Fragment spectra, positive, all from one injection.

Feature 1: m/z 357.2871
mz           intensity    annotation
357.2870     100          C18H37N4O3+ (precursor)
340.2599     21           C18H34N3O3+ (NH3 lost)
299.2437     11
298.2390     38
297.2541     9            C17H33N2O2+ (CH4N2O lost)
254.2467     6            C16H32NO+
200.2000     7            C12H26NO+
183.1752     8
176.1214     5
175.1190     60           C6H15N4O2+
159.0953     6
158.0928     96           C6H12N3O2+
157.1097     4
141.0651     5            C6H9N2O2+
133.0985     4
130.0964     13           C5H12N3O+
116.0701     38           C5H10NO2+
115.0872     8            C5H11N2O+
114.1019     9            C5H12N3+
113.0710     4            C5H9N2O+
112.0875     18           C5H10N3+
95.0858      6            C7H11+
Call: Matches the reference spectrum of Arg-C12:0. Formula C18H36N4O3, ion [M+H]+, structure O=C(CCCCCCCCCCC)NC(CCCN=C(N)N)C(=O)O. Chain, branch and double-bond positions are not determined. tR 5.5 min.

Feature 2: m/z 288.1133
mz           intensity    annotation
288.1113     15           C18H14N3O+ (precursor)
286.0974     5
273.0835     5
272.0948     5
271.0921     6
261.1290     7
261.1005     11
260.1200     17
244.0976     5
243.0897     17
233.1071     7            C16H13N2+ (C2HNO lost)
172.0598     13
171.0555     100          C10H7N2O+
159.0562     9
143.0596     10           C9H7N2+
132.0441     4
130.0656     20           C9H8N+
Call: Ion C18H14N3O+, likely [M+H]+ of C18H13N3O; structure open. tR 5.5 min.
Candidates for C18H13N3O [M+H]+, with the chance of each: O=C1Nc2c([nH]c3ccccc23)C1c1c[nH]c2ccccc12 (in silico) (15%); something else (85%)

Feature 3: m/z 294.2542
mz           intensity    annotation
294.2550     14           C17H32N3O+ (precursor)
276.2452     2
113.0893     4
112.0866     59           C5H10N3+
96.0632      5
95.0602      100          C5H7N2+
83.0601      4
Call: Ion C17H32N3O+, likely [M+H]+ of C17H31N3O; structure open. Class: Fatty Acyls. tR 5.5 min.

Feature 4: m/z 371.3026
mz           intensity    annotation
371.3035     100          C19H39N4O3+ (precursor)
355.2908     3
354.2766     18
313.2525     10
312.2551     30
311.2640     4
268.2646     12
176.1208     7
175.1198     52
159.0939     5
158.0914     72           C6H12N3O2+
130.0961     12
116.0703     34           C5H10NO2+
115.0890     8
114.1039     9
112.0867     15           C5H10N3+
109.1033     4
95.0857      4            C7H11+
Call: C19H38N4O3, [M+H]+, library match (level 2). SMILES CCCCCCCCCCCCC(=O)NC(CCCN=C(N)N)C(=O)O Chain isomers are possible. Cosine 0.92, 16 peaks. tR 5.7 min.

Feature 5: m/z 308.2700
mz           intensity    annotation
308.2701     35           C18H34N3O+ (precursor)
290.2618     4
191.0010     2
113.0879     6
112.0867     81           C5H10N3+
96.0620      7
95.0600      100          C5H7N2+
83.0602      6            C4H7N2+
Call: Ion C18H34N3O+, likely [M+H]+ of C18H33N3O; structure open. Class: Fatty Acyls. tR 5.8 min.

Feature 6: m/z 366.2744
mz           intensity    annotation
366.2773     15           C20H36N3O3+ (precursor)
320.2684     4
157.0771     6
156.0769     82           C6H10N3O2+
144.0782     2
123.0413     3
111.0725     8
110.0708     100          C5H8N3+
95.0844      2
95.0582      3
93.0447      4
Call: Ion C20H36N3O3+, likely [M+H]+ of C20H35N3O3; structure open. Class: Carboxylic acids and derivatives. tR 5.9 min.
Candidates for C20H35N3O3 [M+H]+, with the chance of each: C14:0 N-Acyl Histidine, CCCCCCCCCCCCCC(=O)NC(Cc1cnc[nH]1)C(=O)O (14%); something else (86%)

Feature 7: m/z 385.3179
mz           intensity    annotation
385.3186     100          C20H41N4O3+ (precursor)
369.2916     5
368.2914     22           C20H38N3O3+ (NH3 lost)
367.3714     4
327.2746     4
326.2695     37           C19H36NO3+ (CH5N3 lost)
325.2862     8
296.2969     5
282.2792     6            C18H36NO+
228.2333     5
211.2060     4            C14H27O+
176.1223     6
175.1189     63           C6H15N4O2+
159.0971     5
158.0924     80           C6H12N3O2+
130.0968     13           C5H12N3O+
116.0703     40           C5H10NO2+
115.0871     11           C5H11N2O+
114.1021     7            C5H12N3+
113.0711     4            C5H9N2O+
112.0865     18           C5H10N3+
95.0852      9            C7H11+
Call: Ion C20H41N4O3+, likely [M+H]+ of C20H40N4O3; structure open. Class: Carboxylic acids and derivatives. tR 6.0 min.
Candidates for C20H40N4O3 [M+H]+, with the chance of each: C14:0 N-Acyl Arginine, CCCCCCCCCCCCCC(=O)NC(CCCN=C(N)N)C(=O)O (21%); something else (79%)

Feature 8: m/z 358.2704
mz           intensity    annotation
341.2479     8
200.1974     8
183.1767     17
160.0774     6
159.0754     100          C6H11N2O3+
142.0457     5
123.1217     6
115.0862     8            C5H11N2O+
114.0744     5
114.0542     10           C5H8NO2+
113.0694     31
109.1004     6            C8H13+
95.0855      8            C7H11+
Call: Ion C18H36N3O4+, likely [M+H]+ of C18H35N3O4; structure open. Class: Carboxylic acids and derivatives. This ion alone may not settle the call. tR 6.0 min.

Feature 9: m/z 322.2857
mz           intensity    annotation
322.2851     19           C19H36N3O+ (precursor)
304.2751     1
113.0892     5
112.0867     73           C5H10N3+
96.0628      7
95.0602      100          C5H7N2+
83.0602      4
Call: Ion C19H36N3O+, likely [M+H]+ of C19H35N3O; structure open. Class: Fatty Acyls. tR 6.1 min.
Candidates for C19H35N3O [M+H]+, with the chance of each: histamine-C14:0, CCCCCCCCCCCCCC(=O)NCCc1ncc[nH]1 (17%); something else (83%)

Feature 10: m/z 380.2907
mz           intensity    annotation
380.2892     8            C21H38N3O3+ (precursor)
334.2870     3
157.0800     11
156.0759     89           C6H10N3O2+
111.0729     10
110.0707     100          C5H8N3+
95.0591      4
83.0619      3
Call: Ion C21H38N3O3+, likely [M+H]+ of C21H37N3O3; structure open. Class: Carboxylic acids and derivatives. tR 6.2 min.
Candidates for C21H37N3O3 [M+H]+, with the chance of each: 3-(1H-imidazol-5-yl)-2-(pentadecanoylamino)propanoic acid, CCCCCCCCCCCCCCC(=O)NC(Cc1cnc[nH]1)C(=O)O (in silico) (9%); His-C15:0, CCCCCCCCCCCCCCC(=O)NC(Cc1ncc[nH]1)C(=O)O (5%); something else (86%)

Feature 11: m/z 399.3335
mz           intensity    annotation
399.3347     100          C21H43N4O3+ (precursor)
383.3069     5
382.3075     27
341.2900     10
340.2867     29
339.3040     8
296.2953     8            C19H38NO+
294.2761     3
267.1221     3
242.2510     3
209.0750     4
176.1221     8
175.1191     41           C6H15N4O2+
158.0919     54           C6H12N3O2+
130.0965     8            C5H12N3O+
123.0411     5
116.0696     28           C5H10NO2+
115.0868     14           C5H11N2O+
114.1005     4
112.0865     11           C5H10N3+
109.0997     3
85.1004      6            C6H13+
Call: C21H42N4O3, seen as [M+H]+. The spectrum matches Arg-C15:0, CCCCCCCCCCCCCCC(=O)NC(CCCN=C(N)N)C(=O)O (MSI level 2). Branching and double-bond position are not determined by this spectrum. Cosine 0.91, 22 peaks. tR 6.2 min.

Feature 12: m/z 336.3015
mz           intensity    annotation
336.3020     42           C20H38N3O+ (precursor)
319.2026     2
318.2893     2
275.1262     2
123.0786     2
113.0906     4
112.0863     58           C5H10N3+
111.0422     2
96.0629      5
95.0601      100          C5H7N2+
83.0599      4            C4H7N2+
Call: Ion C20H38N3O+, likely [M+H]+ of C20H37N3O; structure open. Class: Fatty Acyls. tR 6.3 min.

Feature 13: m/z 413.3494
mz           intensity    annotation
413.3497     100          C22H45N4O3+ (precursor)
397.3265     4
396.3231     14
395.3384     2            C22H43N4O2+ (H2O lost)
355.3044     5
354.3014     20
353.3171     3
310.3106     2            C20H40NO+
256.2638     2            C16H34NO+
239.2387     1
176.1221     2
175.1191     27           C6H15N4O2+
159.0950     3
158.0925     36           C6H12N3O2+
157.1086     1            C6H13N4O+
130.0974     4            C5H12N3O+
117.0733     1
116.0703     14           C5H10NO2+
115.0864     5            C5H11N2O+
114.1022     2            C5H12N3+
112.0866     7            C5H10N3+
95.0854      1            C7H11+
Call: C16:0 N-Acyl Arginine, C22H44N4O3, [M+H]+, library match (level 2). SMILES CCCCCCCCCCCCCCCC(=O)NC(CCCN=C(N)N)C(=O)O Branching and double-bond position are not determined by this spectrum. tR 6.5 min.

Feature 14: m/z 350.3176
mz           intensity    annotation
350.3177     100          C21H40N3O+ (precursor)
332.3078     5
256.2645     1
113.0900     6
112.0865     92           C5H10N3+
96.0627      5
95.0602      100          C5H7N2+
83.0609      5            C4H7N2+
Call: Ion C21H40N3O+, likely [M+H]+ of C21H39N3O; structure open. Class: Fatty Acyls. tR 6.5 min.

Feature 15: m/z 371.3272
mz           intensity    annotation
371.3273     24           C21H43N2O3+ (precursor)
355.3040     3
354.3006     11           C21H40NO3+ (NH3 lost)
308.2957     3
307.3112     1
256.2632     6            C16H34NO+
134.1000     1
133.0969     22           C5H13N2O2+
117.0733     6
116.0703     100          C5H10NO2+
115.0862     36           C5H11N2O+
109.1013     2
98.0594      2
97.0756      1
95.0854      4
85.1014      2
81.0702      2
Call: Composition C21H43N2O3+; not identified further. Class: Carboxylic acids and derivatives. tR 6.6 min.

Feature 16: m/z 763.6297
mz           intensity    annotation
763.6188     3            C42H84N4NaO6+ (precursor)
745.6093     1
416.2883     1
415.2903     9            C20H39N4O5+
413.3531     2
413.2917     1
412.2364     2
411.2113     1
395.3113     5
394.3125     31
393.3087     100
376.2814     2
372.3248     2
372.3008     2
372.2774     1
371.3251     11           C21H43N2O3+
351.3181     8
350.3161     31           C21H40N3O+
349.2963     2
348.2879     8
133.0972     2
115.0862     2
Call: Ion C42H84N4NaO6+, likely [2M+Na]+ of C21H42N2O3; structure open. Class: Carboxylic acids and derivatives. This ion alone may not settle the call. tR 6.6 min.

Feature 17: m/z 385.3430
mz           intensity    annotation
385.3430     18           C22H45N2O3+ (precursor)
323.3148     2
322.3111     10
159.0762     2
148.1149     2
147.1126     27           C6H15N2O2+
131.0890     4
130.0860     63           C6H12NO2+
129.1023     7            C6H13N2O+
113.0708     1
112.0751     1
109.1014     1
95.0853      2
85.1007      1
85.0839      6
84.0807      100          C5H10N+
Call: Composition C22H45N2O3+; not identified further. Class: Carboxylic acids and derivatives. Possibly formed in the source. tR 6.7 min.

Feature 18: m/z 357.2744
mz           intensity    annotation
296.2995     4
228.2347     11
147.0766     21           C5H11N2O3+
131.0500     6
130.0499     100          C5H8NO3+
129.0660     20           C5H9N2O2+
123.0404     7
98.0618      5
97.0645      4
84.0449      21           C4H6NO+
83.0614      6
81.0692      4            C6H9+
Call: [M+H]+ of Gln-C14:0 (C19H36N2O4); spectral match. CCCCCCCCCCCCCC(=O)NC(CCC(N)=O)C(=O)O The spectrum does not place double bonds or branches. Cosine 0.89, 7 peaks. tR 6.8 min.

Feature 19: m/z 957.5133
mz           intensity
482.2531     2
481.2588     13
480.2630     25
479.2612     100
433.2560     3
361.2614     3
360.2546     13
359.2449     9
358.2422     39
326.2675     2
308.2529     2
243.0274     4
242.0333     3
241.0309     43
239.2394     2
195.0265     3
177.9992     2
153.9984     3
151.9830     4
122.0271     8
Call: No annotation. tR 6.8 min.

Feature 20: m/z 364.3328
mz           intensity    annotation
364.3334     52           C22H42N3O+ (precursor)
346.3226     3
121.0630     2
113.0909     5
112.0865     90           C5H10N3+
96.0619      5
95.0601      100          C5H7N2+
83.0593      4            C4H7N2+
Call: Ion C22H42N3O+, likely [M+H]+ of C22H41N3O; structure open. Class: Fatty Acyls. tR 6.9 min.

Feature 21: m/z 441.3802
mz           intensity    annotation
441.3802     100          C24H49N4O3+ (precursor)
425.3560     3
424.3531     11           C24H46N3O3+ (NH3 lost)
423.3702     2
383.3371     5
382.3336     15
381.3468     3            C23H45N2O2+ (CH4N2O lost)
339.3462     1            C20H43N4+
284.2967     1
176.1216     2
175.1190     28           C6H15N4O2+
159.0946     4
158.0922     38           C6H12N3O2+
157.1074     1            C6H13N4O+
141.0659     2            C6H9N2O2+
130.0963     5            C5H12N3O+
123.0791     1
116.0697     15           C5H10NO2+
115.0863     5            C5H11N2O+
114.1043     2
113.0708     1            C5H9N2O+
112.0866     8            C5H10N3+
Call: [M+H]+ of C24H48N4O3; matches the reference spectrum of C(CCN=C(N)N)C(NC(=O)CCCCCCCCCCCCCCCCC)C(=O)O. Branching and double-bond position are not determined by this spectrum. tR 7.0 min.

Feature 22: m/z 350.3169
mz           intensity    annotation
350.3177     52           C21H40N3O+ (precursor)
332.3016     4
293.1360     4
141.0942     4
113.0893     7
112.0859     85           C5H10N3+
105.0714     3
96.0634      9
95.0606      100          C5H7N2+
83.0585      5
Call: Ion C21H40N3O+, likely [M+H]+ of C21H39N3O; structure open. tR 7.1 min.

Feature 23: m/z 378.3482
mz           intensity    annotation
378.3485     59           C23H44N3O+ (precursor)
360.3408     3
113.0901     8
112.0865     92           C5H10N3+
96.0625      6
95.0599      100          C5H7N2+
83.0601      3
Call: Ion C23H44N3O+, likely [M+H]+ of C23H43N3O; structure open. Class: Fatty Acyls. tR 7.1 min.
Candidates for C23H43N3O [M+H]+, with the chance of each: histamine-C18:0, CCCCCCCCCCCCCCCCCC(=O)NCCc1ncc[nH]1 (27%); something else (73%)

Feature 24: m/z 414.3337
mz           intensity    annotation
397.3039     4            C22H41N2O4+ (NH3 lost)
257.2635     2
256.2658     3
239.2374     6
238.2523     2            C16H32N+
175.1191     2
160.0790     7
159.0764     100          C6H11N2O3+
158.0924     2
141.0659     2            C6H9N2O2+
130.0848     1
123.1143     1
116.0716     5
115.0862     10           C5H11N2O+
114.0733     2
114.0545     4            C5H8NO2+
113.0704     32           C5H9N2O+
109.1010     3            C8H13+
95.0858      4            C7H11+
85.1010      3            C6H13+
84.0806      2
81.0714      2
Call: [M+H]+ of Citrulline-C16:0 (C22H43N3O4); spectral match. CCCCCCCCCCCCCCCC(=O)NC(CCCNC(N)=O)C(=O)O The spectrum does not place double bonds or branches. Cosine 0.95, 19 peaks. tR 7.3 min.

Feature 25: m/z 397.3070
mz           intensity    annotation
256.2658     6
239.2360     3            C16H31O+
160.0789     6
159.0766     100          C6H11N2O3+
142.0489     4            C6H8NO3+
141.0657     3
137.1324     3            C10H17+
123.1163     4            C9H15+
116.0702     3
115.0863     11
114.0726     6
114.0551     16           C5H8NO2+
113.0707     85           C5H9N2O+
109.1006     6            C8H13+
97.1011      2            C7H13+
97.0770      2
96.0878      1
96.0449      2
95.0856      16           C7H11+
85.1008      5            C6H13+
83.0854      3            C6H11+
81.0699      4            C6H9+
Call: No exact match. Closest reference: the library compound, CCCCCCCCCCCCCCCC(=O)NC(CC(N)=O)C(=O)O ([M+H]+ 371.2904), shifted by +26.0157 (+C2H2). Ion C22H41N2O4+, neutral C22H40N2O4. The scaffold is a hypothesis. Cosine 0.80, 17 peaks. tR 7.4 min.

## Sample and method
Instrument: maXis
Study design: Crude synthetic mixtures of N-acyl amides, made with fatty acids of different chain lengths and unsaturation, were analysed by LC-MS/MS. The spectra serve as reference standards for reverse metabolomics searches of public datasets. There is no biological comparison.
Material: synthetic N-acyl amide mixture from C16:0 fatty acid
Method: LC-MS/MS positive mode, maXis Q-ToF
Run type: standard
Title: Synthetic mixtures of acyl amides
